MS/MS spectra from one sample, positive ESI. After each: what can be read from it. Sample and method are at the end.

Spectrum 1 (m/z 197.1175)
67.055 8 C5H7+ loss of C6H10O3; 69.034 8 C4H5O+ loss of C7H12O2; 71.050 12 C4H7O+ loss of C7H10O2; 73.029 15 C3H5O2+ loss of C8H12O; 81.070 13 C6H9+ loss of C5H8O3; 93.070 14 C7H9+ loss of C4H8O3; 95.049 15 C6H7O+ loss of C5H10O2; 95.086 16 C7H11+ loss of C4H6O3; 99.044 10 C5H7O2+ loss of C6H10O; 101.060 9 C5H9O2+ loss of C6H8O; 105.070 14 C8H9+ loss of C3H8O3; 107.086 27 C8H11+ loss of C3H6O3; 109.065 30 C7H9O+ loss of C4H8O2; 109.102 19 C8H13+ loss of C3H4O3; 111.044 8 C6H7O2+ loss of C5H10O; 111.080 19 C7H11O+ loss of C4H6O2; 119.086 13 C9H11+ loss of C2H6O3; 123.081 10 C8H11O+ loss of C3H6O2; 123.117 11 C9H15+ loss of C2H2O3; 125.060 23 C7H9O2+ loss of C4H8O; 127.112 8 C8H15O+ loss of C3H2O2; 133.101 44 C10H13+ loss of CH2O2 + H2O; 135.117 32 C10H15+ loss of CH2O3; 137.060 26 C8H9O2+ loss of C3H8O; 137.096 46 C9H13O+ loss of C2H4O2; 139.075 17 C8H11O2+ loss of C3H6O; 151.039 58; 151.076 12 C9H11O2+ loss of C2H6O; 151.112 29 C10H15O+ loss of CH2O2; 161.096 27 C11H13O+ loss of 2 H2O; 165.055 7; 179.071 24; 179.107 100 C11H15O2+ loss of H2O; 180.102 8; 182.058 21; 197.118 83 precursor
Call: The ion is C11H17O3+. (p = 1.00). It comes off at 2.4 min.

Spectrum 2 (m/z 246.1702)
86.060 9 C4H8NO+ loss of C8H16O3; 87.044 12 C4H7O2+ loss of C8H17NO2; 98.060 17 C5H8NO+ loss of C7H16O3; 100.112 11 C6H14N+ loss of C6H10O4; 116.071 6 C5H10NO2+ loss of C7H14O2; 132.066 4 C5H10NO3+ loss of C7H14O; 168.139 15 C10H18NO+ loss of C2H6O3; 186.149 100 C10H20NO2+ loss of C2H4O2; 187.153 5; 246.171 64 precursor
Call: The ion is C12H24NO4+. (p = 1.00). It comes off at 2.5 min.

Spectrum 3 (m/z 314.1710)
70.066 14 C4H8N+; 71.049 1 C4H7O+; 72.081 1 C4H10N+; 81.034 1 C5H5O+; 81.070 1 C6H9+; 84.081 1 C5H10N+; 85.029 1 C4H5O2+; 86.096 1 C5H12N+; 87.045 1 C4H7O2+; 95.049 1 C6H7O+; 95.085 1 C7H11+; 99.044 1 C5H7O2+; 101.060 1 C5H9O2+; 111.044 1 C6H7O2+; 112.087 6 C5H10N3+; 114.066 2 C4H8N3O+; 116.071 1 C5H10NO2+ loss of C9H14N2O3; 119.085 1 C9H11+ loss of C5H13N3O5; 123.042 6 C5H5N3O+•; 125.060 1 C7H9O2+ loss of C7H15N3O3; 141.066 1 C6H9N2O2+ loss of C8H15NO3; 151.039 5 C8H7O3+ loss of C6H17N3O2; 152.082 3 C7H10N3O+ loss of C7H14O4; 158.093 5 C6H12N3O2+ loss of C8H12O3; 161.060 1 C10H9O2+ loss of C4H15N3O3; 181.049 3 C9H9O4+ loss of C5H15N3O; 186.088 3 C7H12N3O3+ loss of C7H12O2; 196.073 6; 198.087 13 C8H12N3O3+ loss of C6H12O2; 214.083 1 C8H12N3O4+ loss of C6H12O; 225.110 1; 228.098 1 C9H14N3O4+ loss of C5H10O; 268.167 9 C13H22N3O3+ loss of CH2O2; 283.097 1; 296.158 3; 314.171 100 precursor
Call: Best ion formula, uncertain: C14H24N3O5+. (p = 0.87). It comes off at 2.5 min.

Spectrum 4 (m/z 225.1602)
95.049 14 C6H7O+ loss of C6H14N2O; 99.044 3 C5H7O2+ loss of C7H14N2; 109.065 4 C7H9O+ loss of C5H12N2O; 123.081 7 C8H11O+ loss of C4H10N2O; 139.076 5 C8H11O2+ loss of C4H10N2; 149.096 5 C10H13O+ loss of C2H8N2O; 179.155 5 C11H19N2+ loss of CH2O2; 193.050 3; 207.066 3; 207.150 65 C12H19N2O+ loss of H2O; 208.153 4; 225.160 100 precursor
Call: C12H21N2O2+; most likely C12H20N2O2 as [M+H]+. No structure assigned. (p = 0.96). It comes off at 2.4 min.

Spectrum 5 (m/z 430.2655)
70.065 24; 84.081 4; 86.097 16; 87.044 41 C4H7O2+; 89.060 71 C4H9O2+; 103.039 100 C4H7O3+; 112.087 11; 131.071 12 C6H11O3+; 133.086 56 C6H13O3+; 147.066 15 C6H11O4+; 163.097 5 C7H15O4+; 175.097 8 C8H15O4+; 177.113 16 C8H17O4+; 191.092 8 C8H15O5+; 235.119 8; 269.187 10; 385.207 24 C16H33O10+ loss of C2H7N
Call: The ion is C18H40NO10+. (p = 0.97). It comes off at 2.5 min.

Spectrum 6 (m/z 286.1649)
70.066 13 C4H8N+; 128.071 5 C6H10NO2+ loss of C8H14O3; 144.066 16 C6H10NO3+ loss of C8H14O2; 163.076 6; 167.071 14 C9H11O3+ loss of C5H13NO2; 172.061 100 C7H10NO4+ loss of C7H14O; 195.102 4 C11H15O3+ loss of C3H9NO2; 197.081 7 C10H13O4+ loss of C4H11NO; 213.112 5 C11H17O4+ loss of C3H7NO; 240.159 8 C13H22NO3+ loss of CH2O2; 286.165 6 precursor
Call: C14H24NO5+; most likely C14H23NO5 as [M+H]+. No structure assigned. Likely class: Carboxylic acids and derivatives. (p = 0.93). It comes off at 2.5 min.

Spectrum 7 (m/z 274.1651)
86.060 5 C4H8NO+ loss of C9H16O4; 87.044 18 C4H7O2+ loss of C9H17NO3; 112.076 11 C6H10NO+ loss of C7H14O4; 114.055 100 C5H8NO2+ loss of C8H16O3; 142.050 68 C6H8NO3+ loss of C7H16O2; 160.061 85 C6H10NO4+ loss of C7H14O; 274.165 15 precursor
Call: C13H24NO5+; most likely C13H23NO5 as [M+H]+. No structure assigned. Likely class: Carboxylic acids and derivatives. (p = 0.99). It comes off at 2.5 min.
Possible structures for C13H23NO5 [M+H]+ (probability): CCCCCC(=O)CC(NCCCC(=O)O)C(=O)O (in silico), p=0.21; not listed, p=0.79

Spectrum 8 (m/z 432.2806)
55.055 26 C4H7+; 70.066 42; 72.081 5; 83.049 9 C5H7O+; 84.045 4; 84.081 5; 86.096 13; 87.044 13 C4H7O2+; 89.060 100 C4H9O2+; 101.060 25 C5H9O2+; 112.087 9; 114.103 5; 123.045 5 C7H7O2+; 133.086 82 C6H13O3+; 139.039 4 C7H7O3+; 164.071 5 C9H10NO2+; 177.112 15 C8H17O4+; 178.087 76 C10H12NO2+; 179.090 4; 181.049 24 C9H9O4+; 221.138 4 C10H21O5+; 269.187 7; 314.138 6; 332.150 31; 371.228 19 C16H35O9+ loss of C2H7NO; 403.136 6
Call: The ion is C18H42NO10+. Likely class: Organooxygen compounds. (p = 0.91). It comes off at 2.5 min.

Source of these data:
Sample origin: Homo sapiens
Acquired on: Q Exactive
Method: C18 RP-UHPLC Q Exactive positive
Material: feces
Swab type: S3
Extract: 50% methanol
Title: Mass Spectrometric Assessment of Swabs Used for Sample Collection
Keywords: Swab, metabolomics, GNPS, feces
Accession: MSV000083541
